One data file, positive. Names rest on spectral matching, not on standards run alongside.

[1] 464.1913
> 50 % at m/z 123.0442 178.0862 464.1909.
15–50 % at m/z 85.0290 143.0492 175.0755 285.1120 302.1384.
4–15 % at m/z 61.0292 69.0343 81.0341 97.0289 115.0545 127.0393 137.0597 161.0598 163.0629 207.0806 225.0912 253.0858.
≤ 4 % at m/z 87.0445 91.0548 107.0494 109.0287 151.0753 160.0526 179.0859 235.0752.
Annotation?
Likely formula C23H29NO9 ([M+H]+, ion C23H30NO9+). Estimated probability 0.96. Collision energy 27.5.
Annotated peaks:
61.0292 C2H5O2+
69.0343 C4H5O+
81.0341 C5H5O+
85.0290 C4H5O2+
97.0289 C5H5O2+
115.0545 C9H7+
123.0442 C7H7O2+
127.0393 C6H7O3+
137.0597 C8H9O2+
143.0492 C10H7O+
161.0598 C10H9O2+
175.0755 C11H11O2+
178.0862 C10H12NO2+
207.0806 C15H11O+
225.0912 C15H13O2+
253.0858 C16H13O3+
285.1120 C17H17O4+
302.1384 C17H20NO4+
464.1909 C23H30NO9+ precursor

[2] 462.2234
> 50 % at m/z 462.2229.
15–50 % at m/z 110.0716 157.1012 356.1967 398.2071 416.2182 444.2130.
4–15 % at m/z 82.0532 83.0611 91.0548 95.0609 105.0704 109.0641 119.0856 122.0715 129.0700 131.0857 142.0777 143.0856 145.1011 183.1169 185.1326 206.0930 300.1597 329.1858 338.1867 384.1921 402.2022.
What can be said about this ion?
Likely formula C23H31N3O7 ([M+H]+, ion C23H32N3O7+). Estimated probability 0.92. Collision energy 27.5.
Annotated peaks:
83.0611 C4H7N2+
91.0548 C7H7+
95.0609 C5H7N2+
105.0704 C8H9+
109.0641 C7H9O+
110.0716 C5H8N3+
119.0856 C9H11+
122.0715 C6H8N3+
129.0700 C10H9+
131.0857 C10H11+
142.0777 C11H10+•
143.0856 C11H11+
145.1011 C11H13+
157.1012 C12H13+
183.1169 C14H15+
185.1326 C14H17+
206.0930 C10H12N3O2+
300.1597 C18H22NO3+
329.1858 C19H25N2O3+
338.1867 C20H24N3O2+
356.1967 C20H26N3O3+
384.1921 C21H26N3O4+
398.2071 C22H28N3O4+
402.2022 C21H28N3O5+
416.2182 C22H30N3O5+
444.2130 C23H30N3O6+
462.2229 C23H32N3O7+ precursor

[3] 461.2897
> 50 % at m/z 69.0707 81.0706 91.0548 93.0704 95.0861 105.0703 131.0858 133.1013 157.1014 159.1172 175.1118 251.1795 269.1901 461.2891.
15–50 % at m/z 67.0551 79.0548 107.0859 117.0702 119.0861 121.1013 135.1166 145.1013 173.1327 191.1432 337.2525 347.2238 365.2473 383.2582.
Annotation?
Ion formula C27H41O6+; adduct and structure open. Estimated probability 1.00. Collision energy 27.5.
Annotated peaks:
67.0551 C5H7+
69.0707 C5H9+
79.0548 C6H7+
81.0706 C6H9+
91.0548 C7H7+
93.0704 C7H9+
95.0861 C7H11+
105.0703 C8H9+
107.0859 C8H11+
117.0702 C9H9+
119.0861 C9H11+
121.1013 C9H13+
131.0858 C10H11+
133.1013 C10H13+
135.1166 C10H15+
145.1013 C11H13+
157.1014 C12H13+
159.1172 C12H15+
173.1327 C13H17+
175.1118 C12H15O+
191.1432 C13H19O+
251.1795 C19H23+
269.1901 C19H25O+
337.2525 C24H33O+
365.2473 C25H33O2+
383.2582 C25H35O3+
461.2891 C27H41O6+ precursor

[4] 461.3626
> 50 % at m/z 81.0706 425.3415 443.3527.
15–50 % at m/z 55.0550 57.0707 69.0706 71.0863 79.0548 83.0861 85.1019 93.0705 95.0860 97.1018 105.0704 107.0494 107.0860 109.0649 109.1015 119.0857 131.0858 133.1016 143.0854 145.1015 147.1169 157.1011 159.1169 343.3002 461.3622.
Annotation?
Ion formula C29H49O4+; adduct and structure open. Likely class: Steroids and steroid derivatives. Estimated probability 1.00. Collision energy 27.5.
Annotated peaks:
55.0550 C4H7+
57.0707 C4H9+
69.0706 C5H9+
71.0863 C5H11+
79.0548 C6H7+
81.0706 C6H9+
83.0861 C6H11+
85.1019 C6H13+
93.0705 C7H9+
95.0860 C7H11+
97.1018 C7H13+
105.0704 C8H9+
107.0494 C7H7O+
107.0860 C8H11+
109.0649 C7H9O+
109.1015 C8H13+
119.0857 C9H11+
131.0858 C10H11+
133.1016 C10H13+
143.0854 C11H11+
145.1015 C11H13+
147.1169 C11H15+
157.1011 C12H13+
159.1169 C12H15+
343.3002 C24H39O+
425.3415 C29H45O2+
443.3527 C29H47O3+
461.3622 C29H49O4+ precursor

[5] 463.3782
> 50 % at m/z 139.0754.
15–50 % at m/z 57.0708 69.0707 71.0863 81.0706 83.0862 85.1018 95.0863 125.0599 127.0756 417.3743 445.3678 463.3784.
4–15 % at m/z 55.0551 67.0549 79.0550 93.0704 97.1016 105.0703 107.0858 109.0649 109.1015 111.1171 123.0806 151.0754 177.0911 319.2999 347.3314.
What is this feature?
Ion formula C29H51O4+; adduct and structure open. Estimated probability 0.98. Collision energy 27.5.
Possible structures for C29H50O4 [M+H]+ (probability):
CC1=C(C)C(=O)C2(CCC(C)(O)CCCC(C)CCCC(C)CCCC(C)C)OC2(C)C1=O 0.13
Alpha-Tocospiro A, CC(=O)C1(O)C(C)=C(C)C(=O)C12CCC(C)(CCCC(C)CCCC(C)CCCC(C)C)O2 0.13
CC1=C(CCC(C)(O)CCCC(C)CCCC(C)CCCC(C)C)C(=O)C2(C)OC2(C)C1=O 0.10
CC1=C2CCC(C)(CCCC(C)CCCC(C)CCCC(C)C)OC23OC3(C)C(C)(O)C1=O 0.08
CC1=C(C)C(=O)C2(C)OC(C)(CCCC(C)CCCC(C)CCCC(C)C)CCC2(O)C1=O 0.07
not listed 0.49
Annotated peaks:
55.0551 C4H7+
57.0708 C4H9+
67.0549 C5H7+
69.0707 C5H9+
71.0863 C5H11+
79.0550 C6H7+
81.0706 C6H9+
83.0862 C6H11+
85.1018 C6H13+
93.0704 C7H9+
95.0863 C7H11+
97.1016 C7H13+
105.0703 C8H9+
107.0858 C8H11+
109.0649 C7H9O+
109.1015 C8H13+
111.1171 C8H15+
123.0806 C8H11O+
125.0599 C7H9O2+
127.0756 C7H11O2+
139.0754 C8H11O2+
151.0754 C9H11O2+
177.0911 C11H13O2+
319.2999 C22H39O+
347.3314 C24H43O+
417.3743 C28H49O2+
445.3678 C29H49O3+
463.3784 C29H51O4+ precursor

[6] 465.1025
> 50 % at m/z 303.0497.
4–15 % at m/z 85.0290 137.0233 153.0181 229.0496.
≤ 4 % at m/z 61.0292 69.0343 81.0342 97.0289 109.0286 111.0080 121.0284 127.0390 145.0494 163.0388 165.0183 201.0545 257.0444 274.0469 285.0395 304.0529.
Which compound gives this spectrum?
Putatively Hyperoside (C21H20O12, [M+H]+): O=c1c(OC2OC(CO)C(O)C(O)C2O)c(-c2ccc(O)c(O)c2)oc2cc(O)cc(O)c12 Ambiguous: Isoquercitroside (O=c1c(OC2OC(C(O)CO)C(O)C2O)c(-c2ccc(O)c(O)c2)oc2cc(O)cc(O)c12) fits too. Class: Phenylpropanoids and polyketides / Flavonoids. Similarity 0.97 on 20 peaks. Collision energy 27.5.
Annotated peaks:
61.0292 C2H5O2+
69.0343 C4H5O+
81.0342 C5H5O+
85.0290 C4H5O2+
97.0289 C5H5O2+
109.0286 C6H5O2+
111.0080 C5H3O3+
121.0284 C7H5O2+
127.0390 C6H7O3+
137.0233 C7H5O3+
145.0494 C6H9O4+
153.0181 C7H5O4+
163.0388 C9H7O3+
165.0183 C8H5O4+
201.0545 C12H9O3+
229.0496 C13H9O4+
257.0444 C14H9O5+
285.0395 C15H9O6+
303.0497 C15H11O7+

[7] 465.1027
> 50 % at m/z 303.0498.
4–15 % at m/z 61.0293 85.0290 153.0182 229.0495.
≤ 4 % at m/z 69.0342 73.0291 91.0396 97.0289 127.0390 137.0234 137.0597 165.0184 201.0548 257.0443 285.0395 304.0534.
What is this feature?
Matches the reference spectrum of Hyperoside. Formula C21H20O12, ion [M+H]+, structure O=c1c(OC2OC(CO)C(O)C(O)C2O)c(-c2ccc(O)c(O)c2)oc2cc(O)cc(O)c12. The isomer Isoquercitroside (O=c1c(OC2OC(C(O)CO)C(O)C2O)c(-c2ccc(O)c(O)c2)oc2cc(O)cc(O)c12) fits about as well. (Flavonoids). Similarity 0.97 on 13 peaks. Collision energy 27.5.
Annotated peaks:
61.0293 C2H5O2+
69.0342 C4H5O+
73.0291 C3H5O2+
85.0290 C4H5O2+
91.0396 C3H7O3+
97.0289 C5H5O2+
127.0390 C6H7O3+
137.0234 C7H5O3+
153.0182 C7H5O4+
165.0184 C8H5O4+
201.0548 C12H9O3+
229.0495 C13H9O4+
257.0443 C14H9O5+
285.0395 C15H9O6+
303.0498 C15H11O7+

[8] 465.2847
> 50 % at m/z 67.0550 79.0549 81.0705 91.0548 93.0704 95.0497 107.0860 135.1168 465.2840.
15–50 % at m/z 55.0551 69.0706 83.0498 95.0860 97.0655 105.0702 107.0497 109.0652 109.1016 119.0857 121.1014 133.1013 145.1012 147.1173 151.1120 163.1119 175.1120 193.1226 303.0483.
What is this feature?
Ion formula C26H41O7+; adduct and structure open. Estimated probability 0.96. Collision energy 27.5.
Annotated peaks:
55.0551 C4H7+
67.0550 C5H7+
69.0706 C5H9+
79.0549 C6H7+
81.0705 C6H9+
83.0498 C5H7O+
91.0548 C7H7+
93.0704 C7H9+
95.0497 C6H7O+
95.0860 C7H11+
97.0655 C6H9O+
105.0702 C8H9+
107.0497 C7H7O+
107.0860 C8H11+
109.0652 C7H9O+
109.1016 C8H13+
119.0857 C9H11+
121.1014 C9H13+
133.1013 C10H13+
135.1168 C10H15+
145.1012 C11H13+
147.1173 C11H15+
151.1120 C10H15O+
163.1119 C11H15O+
175.1120 C12H15O+
193.1226 C12H17O2+
465.2840 C26H41O7+ precursor

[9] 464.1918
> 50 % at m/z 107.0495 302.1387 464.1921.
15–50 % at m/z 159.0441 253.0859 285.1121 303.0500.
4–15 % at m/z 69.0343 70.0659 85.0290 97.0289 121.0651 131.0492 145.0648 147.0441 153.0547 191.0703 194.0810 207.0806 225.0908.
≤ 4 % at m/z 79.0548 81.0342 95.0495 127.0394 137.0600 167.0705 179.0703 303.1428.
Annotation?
Likely formula C23H29NO9 ([M+H]+, ion C23H30NO9+). Likely class: Isoquinolines and derivatives. Estimated probability 0.98. Collision energy 27.5.
Annotated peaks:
69.0343 C4H5O+
70.0659 C4H8N+
85.0290 C4H5O2+
97.0289 C5H5O2+
107.0495 C7H7O+
121.0651 C8H9O+
131.0492 C9H7O+
145.0648 C10H9O+
147.0441 C9H7O2+
153.0547 C8H9O3+
159.0441 C10H7O2+
191.0703 C11H11O3+
194.0810 C10H12NO3+
207.0806 C15H11O+
225.0908 C15H13O2+
253.0859 C16H13O3+
285.1121 C17H17O4+
302.1387 C17H20NO4+
303.0500 C15H11O7+
464.1921 C23H30NO9+ precursor

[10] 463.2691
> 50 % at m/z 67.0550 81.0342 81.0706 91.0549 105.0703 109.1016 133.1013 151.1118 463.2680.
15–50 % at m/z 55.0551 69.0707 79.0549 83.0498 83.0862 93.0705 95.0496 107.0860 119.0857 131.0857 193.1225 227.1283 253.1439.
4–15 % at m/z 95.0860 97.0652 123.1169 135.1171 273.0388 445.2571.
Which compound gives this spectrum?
Ion formula C26H39O7+; adduct and structure open. Estimated probability 0.93. Collision energy 27.5.
Annotated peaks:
55.0551 C4H7+
67.0550 C5H7+
69.0707 C5H9+
79.0549 C6H7+
81.0342 C5H5O+
81.0706 C6H9+
83.0498 C5H7O+
83.0862 C6H11+
91.0549 C7H7+
93.0705 C7H9+
95.0496 C6H7O+
95.0860 C7H11+
97.0652 C6H9O+
105.0703 C8H9+
107.0860 C8H11+
109.1016 C8H13+
119.0857 C9H11+
123.1169 C9H15+
131.0857 C10H11+
133.1013 C10H13+
135.1171 C10H15+
151.1118 C10H15O+
193.1225 C12H17O2+
227.1283 C12H19O4+
253.1439 C14H21O4+
463.2680 C26H39O7+ precursor

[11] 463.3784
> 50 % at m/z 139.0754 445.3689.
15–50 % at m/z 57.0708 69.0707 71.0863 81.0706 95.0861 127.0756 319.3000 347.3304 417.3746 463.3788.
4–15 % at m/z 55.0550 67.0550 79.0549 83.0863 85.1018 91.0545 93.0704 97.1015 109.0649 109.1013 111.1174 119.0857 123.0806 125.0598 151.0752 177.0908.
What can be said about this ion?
Ion formula C29H51O4+; adduct and structure open. Estimated probability 0.98. Collision energy 27.5.
Annotated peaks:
55.0550 C4H7+
57.0708 C4H9+
67.0550 C5H7+
69.0707 C5H9+
71.0863 C5H11+
79.0549 C6H7+
81.0706 C6H9+
83.0863 C6H11+
85.1018 C6H13+
91.0545 C7H7+
93.0704 C7H9+
95.0861 C7H11+
97.1015 C7H13+
109.0649 C7H9O+
109.1013 C8H13+
111.1174 C8H15+
119.0857 C9H11+
123.0806 C8H11O+
125.0598 C7H9O2+
127.0756 C7H11O2+
139.0754 C8H11O2+
151.0752 C9H11O2+
177.0908 C11H13O2+
319.3000 C22H39O+
347.3304 C24H43O+
445.3689 C29H49O3+
463.3788 C29H51O4+ precursor

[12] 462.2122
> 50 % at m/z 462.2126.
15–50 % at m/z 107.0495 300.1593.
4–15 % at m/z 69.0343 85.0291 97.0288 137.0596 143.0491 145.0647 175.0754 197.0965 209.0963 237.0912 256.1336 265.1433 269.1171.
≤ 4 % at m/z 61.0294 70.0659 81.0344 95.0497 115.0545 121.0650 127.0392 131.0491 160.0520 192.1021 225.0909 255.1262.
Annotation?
Likely formula C24H31NO8 ([M+H]+, ion C24H32NO8+). Likely class: Isoquinolines and derivatives. Estimated probability 0.97. Collision energy 27.5.
Annotated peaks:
61.0294 C2H5O2+
69.0343 C4H5O+
70.0659 C4H8N+
81.0344 C5H5O+
85.0291 C4H5O2+
95.0497 C6H7O+
97.0288 C5H5O2+
107.0495 C7H7O+
115.0545 C9H7+
121.0650 C8H9O+
127.0392 C6H7O3+
131.0491 C9H7O+
137.0596 C8H9O2+
143.0491 C10H7O+
145.0647 C10H9O+
175.0754 C11H11O2+
192.1021 C11H14NO2+
197.0965 C14H13O+
209.0963 C15H13O+
225.0909 C15H13O2+
237.0912 C16H13O2+
256.1336 C16H18NO2+
265.1433 C15H21O4+
269.1171 C17H17O3+
300.1593 C18H22NO3+
462.2126 C24H32NO8+ precursor

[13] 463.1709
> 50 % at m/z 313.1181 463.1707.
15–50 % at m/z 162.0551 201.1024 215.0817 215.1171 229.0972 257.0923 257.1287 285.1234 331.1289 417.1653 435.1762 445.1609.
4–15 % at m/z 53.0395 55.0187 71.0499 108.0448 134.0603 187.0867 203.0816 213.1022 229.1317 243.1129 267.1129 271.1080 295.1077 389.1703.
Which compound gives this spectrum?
Ion formula C22H27N2O9+; adduct and structure open. Estimated probability 0.95. Collision energy 27.5.
Annotated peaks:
53.0395 C4H5+
55.0187 C3H3O+
71.0499 C4H7O+
108.0448 C6H6NO+
134.0603 C8H8NO+
162.0551 C9H8NO2+
187.0867 C11H11N2O+
201.1024 C12H13N2O+
203.0816 C11H11N2O2+
213.1022 C13H13N2O+
215.0817 C12H11N2O2+
229.0972 C13H13N2O2+
243.1129 C14H15N2O2+
257.0923 C14H13N2O3+
257.1287 C15H17N2O2+
267.1129 C16H15N2O2+
271.1080 C15H15N2O3+
285.1234 C16H17N2O3+
295.1077 C17H15N2O3+
313.1181 C17H17N2O4+
331.1289 C17H19N2O5+
389.1703 C20H25N2O6+
417.1653 C21H25N2O7+
435.1762 C21H27N2O8+
445.1609 C22H25N2O8+
463.1707 C22H27N2O9+ precursor

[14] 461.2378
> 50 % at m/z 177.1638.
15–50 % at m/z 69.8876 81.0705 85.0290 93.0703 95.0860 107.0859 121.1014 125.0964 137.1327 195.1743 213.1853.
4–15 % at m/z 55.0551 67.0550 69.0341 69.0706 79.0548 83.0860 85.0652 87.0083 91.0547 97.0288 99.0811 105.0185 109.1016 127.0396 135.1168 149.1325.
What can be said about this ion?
Ion formula C22H37O10+; adduct and structure open. Estimated probability 1.00. Collision energy 27.5.
Annotated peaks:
55.0551 C4H7+
67.0550 C5H7+
69.0341 C4H5O+
69.0706 C5H9+
79.0548 C6H7+
81.0705 C6H9+
83.0860 C6H11+
85.0290 C4H5O2+
85.0652 C5H9O+
87.0083 C3H3O3+
91.0547 C7H7+
93.0703 C7H9+
95.0860 C7H11+
97.0288 C5H5O2+
99.0811 C6H11O+
105.0185 C3H5O4+
107.0859 C8H11+
109.1016 C8H13+
121.1014 C9H13+
125.0964 C8H13O+
127.0396 C6H7O3+
135.1168 C10H15+
137.1327 C10H17+
149.1325 C11H17+
177.1638 C13H21+
195.1743 C13H23O+
213.1853 C13H25O2+

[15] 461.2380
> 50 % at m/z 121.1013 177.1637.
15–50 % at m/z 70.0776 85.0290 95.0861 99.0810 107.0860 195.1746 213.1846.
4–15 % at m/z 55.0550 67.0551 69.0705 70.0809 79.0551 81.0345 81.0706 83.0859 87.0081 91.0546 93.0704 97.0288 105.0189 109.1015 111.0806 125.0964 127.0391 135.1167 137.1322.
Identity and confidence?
Ion formula C22H37O10+; adduct and structure open. Estimated probability 1.00. Collision energy 27.5.
Annotated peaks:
55.0550 C4H7+
67.0551 C5H7+
69.0705 C5H9+
79.0551 C6H7+
81.0345 C5H5O+
81.0706 C6H9+
83.0859 C6H11+
85.0290 C4H5O2+
87.0081 C3H3O3+
91.0546 C7H7+
93.0704 C7H9+
95.0861 C7H11+
97.0288 C5H5O2+
99.0810 C6H11O+
105.0189 C3H5O4+
107.0860 C8H11+
109.1015 C8H13+
111.0806 C7H11O+
121.1013 C9H13+
125.0964 C8H13O+
127.0391 C6H7O3+
135.1167 C10H15+
137.1322 C10H17+
177.1637 C13H21+
195.1746 C13H23O+
213.1846 C13H25O2+

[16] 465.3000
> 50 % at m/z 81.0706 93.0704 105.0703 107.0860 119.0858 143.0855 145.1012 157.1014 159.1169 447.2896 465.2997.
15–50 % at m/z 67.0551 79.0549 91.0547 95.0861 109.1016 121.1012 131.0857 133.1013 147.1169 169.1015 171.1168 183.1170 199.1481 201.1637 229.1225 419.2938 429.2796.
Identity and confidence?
Ion formula C30H41O4+; adduct and structure open. Estimated probability 1.00. Collision energy 27.5.
Annotated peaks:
67.0551 C5H7+
79.0549 C6H7+
81.0706 C6H9+
91.0547 C7H7+
93.0704 C7H9+
95.0861 C7H11+
105.0703 C8H9+
107.0860 C8H11+
109.1016 C8H13+
119.0858 C9H11+
121.1012 C9H13+
131.0857 C10H11+
133.1013 C10H13+
143.0855 C11H11+
145.1012 C11H13+
147.1169 C11H15+
157.1014 C12H13+
159.1169 C12H15+
169.1015 C13H13+
171.1168 C13H15+
183.1170 C14H15+
199.1481 C15H19+
201.1637 C15H21+
229.1225 C15H17O2+
419.2938 C29H39O2+
429.2796 C30H37O2+
447.2896 C30H39O3+
465.2997 C30H41O4+ precursor

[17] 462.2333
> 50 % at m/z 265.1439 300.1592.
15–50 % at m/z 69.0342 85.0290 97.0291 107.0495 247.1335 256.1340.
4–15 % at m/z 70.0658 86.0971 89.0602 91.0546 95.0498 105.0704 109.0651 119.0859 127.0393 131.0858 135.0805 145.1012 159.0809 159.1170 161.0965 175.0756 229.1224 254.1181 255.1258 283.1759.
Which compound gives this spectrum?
Ion formula C21H36NO10+; adduct and structure open. Estimated probability 0.99. Collision energy 27.5.
Annotated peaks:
69.0342 C4H5O+
85.0290 C4H5O2+
89.0602 C4H9O2+
91.0546 C7H7+
95.0498 C6H7O+
97.0291 C5H5O2+
105.0704 C8H9+
107.0495 C7H7O+
109.0651 C7H9O+
119.0859 C9H11+
127.0393 C6H7O3+
131.0858 C10H11+
135.0805 C9H11O+
145.1012 C11H13+
159.0809 C11H11O+
159.1170 C12H15+
161.0965 C11H13O+
175.0756 C11H11O2+
229.1224 C15H17O2+
247.1335 C15H19O3+
254.1181 C16H16NO2+
265.1439 C15H21O4+
283.1759 C12H27O7+
300.1592 C18H22NO3+

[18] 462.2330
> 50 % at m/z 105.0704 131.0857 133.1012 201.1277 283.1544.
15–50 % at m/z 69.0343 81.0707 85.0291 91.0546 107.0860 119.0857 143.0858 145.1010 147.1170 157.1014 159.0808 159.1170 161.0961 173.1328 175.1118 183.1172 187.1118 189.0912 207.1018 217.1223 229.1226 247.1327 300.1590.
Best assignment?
Ion formula C21H36NO10+; adduct and structure open. Estimated probability 0.98. Collision energy 27.5.
Annotated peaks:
69.0343 C4H5O+
81.0707 C6H9+
85.0291 C4H5O2+
91.0546 C7H7+
105.0704 C8H9+
107.0860 C8H11+
119.0857 C9H11+
131.0857 C10H11+
133.1012 C10H13+
143.0858 C11H11+
145.1010 C11H13+
147.1170 C11H15+
157.1014 C12H13+
159.0808 C11H11O+
159.1170 C12H15+
161.0961 C11H13O+
173.1328 C13H17+
175.1118 C12H15O+
183.1172 C14H15+
187.1118 C13H15O+
189.0912 C12H13O2+
201.1277 C14H17O+
207.1018 C12H15O3+
217.1223 C14H17O2+
229.1226 C15H17O2+
247.1327 C15H19O3+
283.1544 C15H23O5+
300.1590 C18H22NO3+

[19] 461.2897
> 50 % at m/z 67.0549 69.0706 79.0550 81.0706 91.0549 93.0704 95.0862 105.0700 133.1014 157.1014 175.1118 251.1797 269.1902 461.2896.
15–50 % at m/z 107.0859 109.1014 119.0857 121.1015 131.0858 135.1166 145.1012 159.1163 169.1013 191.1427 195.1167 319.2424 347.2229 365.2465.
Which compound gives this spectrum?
Ion formula C27H41O6+; adduct and structure open. Estimated probability 1.00. Collision energy 27.5.
Annotated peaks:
67.0549 C5H7+
69.0706 C5H9+
79.0550 C6H7+
81.0706 C6H9+
91.0549 C7H7+
93.0704 C7H9+
95.0862 C7H11+
105.0700 C8H9+
107.0859 C8H11+
109.1014 C8H13+
119.0857 C9H11+
121.1015 C9H13+
131.0858 C10H11+
133.1014 C10H13+
135.1166 C10H15+
145.1012 C11H13+
157.1014 C12H13+
159.1163 C12H15+
169.1013 C13H13+
175.1118 C12H15O+
191.1427 C13H19O+
195.1167 C15H15+
251.1797 C19H23+
269.1902 C19H25O+
319.2424 C24H31+
347.2229 C21H31O4+
461.2896 C27H41O6+ precursor

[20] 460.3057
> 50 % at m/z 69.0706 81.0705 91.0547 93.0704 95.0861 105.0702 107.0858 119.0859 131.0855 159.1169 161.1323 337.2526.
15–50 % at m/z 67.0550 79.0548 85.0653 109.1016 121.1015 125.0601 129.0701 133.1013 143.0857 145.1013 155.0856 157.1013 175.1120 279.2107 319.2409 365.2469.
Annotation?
Likely formula C27H38O5 ([M+NH4]+, ion C27H42NO5+). Estimated probability 0.84. Collision energy 27.5.
Possible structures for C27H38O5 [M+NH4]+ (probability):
22-acetylisocyclocitrinol A, CC=CC(OC(C)=O)C(C)(O)C1CCC2C3=CC(=O)C4CC(=CCC(O)C4)C3CCC21C 0.16
not listed 0.84
Annotated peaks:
67.0550 C5H7+
69.0706 C5H9+
79.0548 C6H7+
81.0705 C6H9+
85.0653 C5H9O+
91.0547 C7H7+
93.0704 C7H9+
95.0861 C7H11+
105.0702 C8H9+
107.0858 C8H11+
109.1016 C8H13+
119.0859 C9H11+
121.1015 C9H13+
125.0601 C7H9O2+
129.0701 C10H9+
131.0855 C10H11+
133.1013 C10H13+
143.0857 C11H11+
145.1013 C11H13+
155.0856 C12H11+
157.1013 C12H13+
159.1169 C12H15+
161.1323 C12H17+
175.1120 C12H15O+
279.2107 C21H27+
337.2526 C24H33O+
365.2469 C25H33O2+

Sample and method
Study organism: Liriodendron chinense
MS platform: Q Exactive
Data set: Reference metabolome of Liriodendron chinense, several tissues, redundant spectra removed
